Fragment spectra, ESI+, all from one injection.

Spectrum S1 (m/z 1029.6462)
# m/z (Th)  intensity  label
121.1017  24
130.0655  33
131.0865  33
133.1026  31
145.1015  29
146.0598  57  C9H8NO+
147.1170  25
157.1003  25
159.0922  285  C10H11N2+
159.1173  30
171.1171  42  C13H15+
173.1319  26
175.1492  31
185.1311  23
188.0711  999  C11H10NO2+
189.0750  107
201.1629  23
205.0974  430  C11H13N2O2+
206.1002  54
211.1480  26
227.1813  35
241.1606  24
269.2251  24
293.2277  44  C22H29+
311.2366  88  C22H31O+
469.3217  39
515.3253  226
516.3305  77
-> Likely formula C33H42N2O3 ([2M+H]+, ion C66H85N4O6+). Class: Carboxylic acids and derivatives. Another ion of the same compound would help confirm this. Estimated probability 0.90. Eluted at 8.3 min.

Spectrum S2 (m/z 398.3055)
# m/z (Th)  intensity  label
77.0393  115  C6H5+
81.0697  259  C6H9+
91.0544  502  C7H7+
93.0695  128  C7H9+
103.0543  126  C8H7+
105.0451  121
105.0680  221
107.0850  226  C8H11+
117.0688  266
119.0861  293  C9H11+
121.0653  999  C8H9O+
123.1175  171  C9H15+
129.0695  281  C10H9+
131.0869  363
133.1024  153
138.0914  208  C8H12NO+
143.0850  167  C11H11+
145.1019  288  C11H13+
147.1178  128  C11H15+
155.0870  131
157.0974  216
159.1158  230
171.1219  259
186.1385  127
195.1181  130
199.1502  184
209.0757  146
398.3070  207  precursor
-> Ion formula C26H40NO2+; adduct and structure open. Estimated probability 0.92. Eluted at 8.4 min.

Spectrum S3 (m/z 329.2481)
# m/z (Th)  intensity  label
79.0545  279  C6H7+
81.0702  297  C6H9+
91.0546  589  C7H7+
93.0700  527  C7H9+
95.0855  352  C7H11+
105.0703  635  C8H9+
107.0856  560  C8H11+
117.0698  516  C9H9+
119.0854  816  C9H11+
121.1012  505  C9H13+
129.0702  293  C10H9+
131.0854  999  C10H11+
133.1010  974  C10H13+
135.1166  373  C10H15+
143.0856  393  C11H11+
145.1014  885  C11H13+
147.1170  650  C11H15+
149.1326  256  C11H17+
157.1014  320  C12H13+
159.1171  659  C12H15+
161.1325  622  C12H17+
171.1174  336  C13H15+
173.1329  528  C13H17+
175.1485  431  C13H19+
185.1326  270  C14H17+
187.1481  383  C14H19+
201.1640  244  C15H21+
329.2483  791  precursor
-> Ion formula C22H33O2+; adduct and structure open. Class: Fatty Acyls. Estimated probability 1.00. Eluted at 8.4 min.

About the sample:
MS platform: maXis
Preparation in this study: Fatty acids chemically coupled to amines; crude mixtures analysed by LC-MS/MS on a Bruker maXis Q-ToF in positive mode, Kinetex polar C18 column, water/acetonitrile with 0.1% formic acid gradient.
Sample metadata: run type: standard; method: LC-MS/MS positive mode, maXis Q-ToF; material: synthetic N-acyl amide mixture from C22:6 fatty acid
Study: Synthetic mixtures of acyl amides
Tags: acyl amides, lipid
